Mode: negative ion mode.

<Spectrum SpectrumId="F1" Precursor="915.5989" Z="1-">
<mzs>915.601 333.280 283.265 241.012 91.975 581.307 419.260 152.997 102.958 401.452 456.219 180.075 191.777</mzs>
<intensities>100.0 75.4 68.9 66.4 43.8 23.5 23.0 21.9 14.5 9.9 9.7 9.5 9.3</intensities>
<ann>"C49H88O13P- (precursor)" "C22H37O2-" "C18H35O2-" "C6H10O8P-" "" "C27H50O11P-" "" "C3H6O5P-" "" "" "" "" ""</ann>
</Spectrum>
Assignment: Level 3: PI 18:0_22:3 | C49H89O13P | [M-H]-. Retention time: 12.6 min. Energy setting: 27.5.

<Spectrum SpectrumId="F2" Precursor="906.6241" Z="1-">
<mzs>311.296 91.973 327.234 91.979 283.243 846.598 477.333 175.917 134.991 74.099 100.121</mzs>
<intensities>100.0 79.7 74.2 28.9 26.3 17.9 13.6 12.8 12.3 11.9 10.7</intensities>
<ann>"C20H39O2-" "" "" "" "C21H31-" "C49H85NO8P- (C2H4O2 lost)" "" "" "" "" ""</ann>
</Spectrum>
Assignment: Level 3: PC 20:0_22:6 | C50H88NO8P | [M+HCOO]-. Retention time: 12.6 min. Energy setting: 27.5.

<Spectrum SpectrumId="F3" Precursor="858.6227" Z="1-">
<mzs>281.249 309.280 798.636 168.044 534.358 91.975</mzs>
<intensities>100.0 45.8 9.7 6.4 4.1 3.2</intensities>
<ann>"C18H33O2-" "C20H37O2-" "" "C4H11NO4P-" "C27H53NO7P-" ""</ann>
</Spectrum>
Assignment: C47H89NO10P-; most likely C46H88NO8P as [M+HCOO]-. No structure assigned. Likely class: Glycerophospholipids. Retention time: 12.9 min. Energy setting: 27.5.

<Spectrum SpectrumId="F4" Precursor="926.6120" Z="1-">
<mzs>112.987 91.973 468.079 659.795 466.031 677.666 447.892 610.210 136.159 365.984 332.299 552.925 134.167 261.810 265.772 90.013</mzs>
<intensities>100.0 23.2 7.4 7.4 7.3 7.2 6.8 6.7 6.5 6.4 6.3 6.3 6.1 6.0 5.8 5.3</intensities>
<ann>"C2H2NaO4-" "" "" "" "" "C46H86NaO-" "" "" "" "" "C22H38NO-" "" "" "" "" ""</ann>
</Spectrum>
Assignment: Composition C48H90NNaO12P-; not identified further. Another ion of the same compound would help confirm this. Retention time: 13.1 min. Energy setting: 27.5.

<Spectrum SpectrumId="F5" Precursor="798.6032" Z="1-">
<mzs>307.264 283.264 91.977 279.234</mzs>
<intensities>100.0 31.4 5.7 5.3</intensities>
<ann>"C20H35O2-" "C18H35O2-" "" "C18H31O2-"</ann>
</Spectrum>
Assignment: C45H85NO8P-; most likely C45H86NO8P as [M-H]-. No structure assigned. Likely class: Glycerophospholipids. Retention time: 13.2 min. Energy setting: 27.5.
Chance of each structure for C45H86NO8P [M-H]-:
  CCCCCC=CCC=CCCCCCCCCCC(=O)OC(COC(=O)CCCCCCCCCCCCCCCCC)COP(=O)(O)OCCN(C)C: 18%
  CCCCCC=CCC=CCCCCCCCCCC(=O)OCC(COP(=O)(O)OCCN(C)C)OC(=O)CCCCCCCCCCCCCCCCC: 11%
  other: 71%

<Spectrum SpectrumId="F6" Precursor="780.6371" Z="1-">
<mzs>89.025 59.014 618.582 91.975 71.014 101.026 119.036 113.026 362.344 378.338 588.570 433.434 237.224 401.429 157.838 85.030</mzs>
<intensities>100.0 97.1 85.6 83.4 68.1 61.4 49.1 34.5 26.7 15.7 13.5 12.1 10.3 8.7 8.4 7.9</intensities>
<ann>"C3H5O3-" "C2H3O2-" "C40H76NO3- (C6H10O5 lost)" "" "C3H3O2-" "C4H5O3-" "C4H7O4-" "C5H5O3-" "C24H44NO-" "C24H44NO2-" "C39H74NO2- (C7H12O6 lost)" "" "C16H29O-" "" "" "C4H5O2-"</ann>
</Spectrum>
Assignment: Composition C46H86NO8-; not identified further. Likely class: Sphingolipids. Retention time: 13.2 min. Energy setting: 27.5.

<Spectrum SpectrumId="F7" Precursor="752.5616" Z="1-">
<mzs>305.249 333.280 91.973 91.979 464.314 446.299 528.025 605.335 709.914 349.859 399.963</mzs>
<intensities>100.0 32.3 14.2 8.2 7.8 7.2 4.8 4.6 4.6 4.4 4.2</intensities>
<ann>"C20H33O2-" "C22H37O2-" "" "" "C23H47NO6P-" "" "" "" "" "" ""</ann>
</Spectrum>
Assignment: C43H79NO7P-; most likely C43H80NO7P as [M-H]-. No structure assigned. Likely class: Glycerophospholipids. Retention time: 13.3 min. Energy setting: 27.5.

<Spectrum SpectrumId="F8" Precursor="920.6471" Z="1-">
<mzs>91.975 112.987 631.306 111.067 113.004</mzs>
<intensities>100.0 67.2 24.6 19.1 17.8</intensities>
<ann>"" "" "" "" "C5H2FO2-"</ann>
</Spectrum>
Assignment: Composition C50H89F3NO10-; not identified further. Another ion of the same compound would help confirm this. Retention time: 13.6 min. Energy setting: 27.5.

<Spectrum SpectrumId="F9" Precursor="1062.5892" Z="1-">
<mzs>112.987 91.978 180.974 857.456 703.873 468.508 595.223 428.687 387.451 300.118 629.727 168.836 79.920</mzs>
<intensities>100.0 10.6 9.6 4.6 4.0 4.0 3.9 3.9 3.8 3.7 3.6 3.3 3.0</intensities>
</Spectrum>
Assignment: No annotation. Retention time: 13.6 min. Energy setting: 27.5.

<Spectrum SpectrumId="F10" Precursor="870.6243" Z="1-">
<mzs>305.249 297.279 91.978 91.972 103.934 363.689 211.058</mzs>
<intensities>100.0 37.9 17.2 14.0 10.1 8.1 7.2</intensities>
<ann>"C20H33O2-" "C19H37O2-" "" "" "" "" ""</ann>
</Spectrum>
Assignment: Composition C48H89NO10P-; not identified further. Likely class: Glycerophospholipids. Retention time: 13.6 min. Energy setting: 27.5.

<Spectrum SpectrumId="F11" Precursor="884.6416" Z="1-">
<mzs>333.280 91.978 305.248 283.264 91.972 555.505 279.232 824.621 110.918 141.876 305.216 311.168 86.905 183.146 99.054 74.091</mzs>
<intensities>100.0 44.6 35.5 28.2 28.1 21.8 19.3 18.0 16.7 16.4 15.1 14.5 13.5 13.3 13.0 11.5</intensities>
<ann>"C22H37O2-" "" "C20H33O2-" "C18H35O2-" "" "" "C18H31O2-" "C47H87NO8P- (C2H4O2 lost)" "" "" "" "C20H23O3-" "" "" "" ""</ann>
</Spectrum>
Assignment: [M+HCOO]- of PC 18:0_22:3, C48H90NO8P (rule-based lipid annotation). Retention time: 13.8 min. Energy setting: 27.5.

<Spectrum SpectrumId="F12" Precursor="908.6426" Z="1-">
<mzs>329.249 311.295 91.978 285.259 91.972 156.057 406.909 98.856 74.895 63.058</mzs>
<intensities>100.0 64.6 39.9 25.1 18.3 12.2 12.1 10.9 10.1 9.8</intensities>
<ann>"C22H33O2-" "C20H39O2-" "" "C21H33-" "" "" "" "" "" ""</ann>
</Spectrum>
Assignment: Lipid PC 42:5 (C50H90NO8P, [M+HCOO]-); chains and positions are not fixed. Retention time: 14.1 min. Energy setting: 27.5.

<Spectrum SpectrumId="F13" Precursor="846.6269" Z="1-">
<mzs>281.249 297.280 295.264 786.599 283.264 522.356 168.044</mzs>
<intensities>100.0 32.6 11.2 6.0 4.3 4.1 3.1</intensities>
<ann>"C18H33O2-" "C19H37O2-" "C19H35O2-" "C44H85NO8P- (C2H4O2 lost)" "C18H35O2-" "C26H53NO7P-" ""</ann>
</Spectrum>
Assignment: PC 18:1_19:0, C45H88NO8P, [M+HCOO]-; phosphatidylcholine by its class-specific fragments. Retention time: 14.2 min. Energy setting: 27.5.

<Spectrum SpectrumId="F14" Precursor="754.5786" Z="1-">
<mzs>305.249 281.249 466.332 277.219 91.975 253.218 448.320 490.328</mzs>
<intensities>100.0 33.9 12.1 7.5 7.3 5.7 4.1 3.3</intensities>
<ann>"C20H33O2-" "C18H33O2-" "C23H49NO6P-" "C18H29O2-" "" "C16H29O2-" "C23H47NO5P-" ""</ann>
</Spectrum>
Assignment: C43H81NO7P-; most likely C43H82NO7P as [M-H]-. No structure assigned. Likely class: Glycerophospholipids. Retention time: 14.5 min. Energy setting: 27.5.

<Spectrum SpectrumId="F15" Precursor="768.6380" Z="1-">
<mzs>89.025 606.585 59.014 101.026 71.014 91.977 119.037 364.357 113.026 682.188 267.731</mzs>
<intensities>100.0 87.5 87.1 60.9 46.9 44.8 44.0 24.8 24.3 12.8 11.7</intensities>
<ann>"C3H5O3-" "C39H76NO3- (C6H10O5 lost)" "C2H3O2-" "C4H5O3-" "C3H3O2-" "" "C4H7O4-" "C24H46NO-" "C5H5O3-" "" ""</ann>
</Spectrum>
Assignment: C45H86NO8-; most likely C45H87NO8 as [M-H]-. No structure assigned. Likely class: Sphingolipids. Retention time: 14.5 min. Energy setting: 27.5.

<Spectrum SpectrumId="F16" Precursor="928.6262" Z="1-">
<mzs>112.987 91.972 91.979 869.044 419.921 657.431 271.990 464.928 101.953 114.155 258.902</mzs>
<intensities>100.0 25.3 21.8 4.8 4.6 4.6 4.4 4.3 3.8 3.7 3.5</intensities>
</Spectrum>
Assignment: Composition C48H92NNaO12P-; not identified further. Another ion of the same compound would help confirm this. Retention time: 14.9 min. Energy setting: 27.5.

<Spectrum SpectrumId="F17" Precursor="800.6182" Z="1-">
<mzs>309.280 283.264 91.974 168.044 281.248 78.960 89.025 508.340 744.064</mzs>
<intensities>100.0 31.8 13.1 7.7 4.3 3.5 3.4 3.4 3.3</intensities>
<ann>"C20H37O2-" "C18H35O2-" "" "C4H11NO4P-" "C18H33O2-" "" "" "" ""</ann>
</Spectrum>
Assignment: C45H87NO8P-; most likely C45H88NO8P as [M-H]-. No structure assigned. Likely class: Glycerophospholipids. Retention time: 15.0 min. Energy setting: 27.5.

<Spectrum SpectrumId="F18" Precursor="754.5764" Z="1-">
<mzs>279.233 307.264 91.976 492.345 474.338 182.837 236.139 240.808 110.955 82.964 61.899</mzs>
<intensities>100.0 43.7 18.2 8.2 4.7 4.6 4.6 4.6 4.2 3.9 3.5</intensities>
<ann>"C18H31O2-" "C20H35O2-" "" "C25H51NO6P-" "C25H49NO5P-" "" "" "" "" "" ""</ann>
</Spectrum>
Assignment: C43H81NO7P-; most likely C43H82NO7P as [M-H]-. No structure assigned. Likely class: Glycerophospholipids. Retention time: 15.0 min. Energy setting: 27.5.

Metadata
Source: Mus musculus
Acquired on: Thermo Q Exactive Orbitrap
Material: blood plasma
Medium: linoleic acid-enriched diet
Treatment: vehicle
Run details: chromatography: Reversed phase; Thermo Acclaim C30 (150 x 2.1mm,3um); sample source: Plasma; diet: LA
Project: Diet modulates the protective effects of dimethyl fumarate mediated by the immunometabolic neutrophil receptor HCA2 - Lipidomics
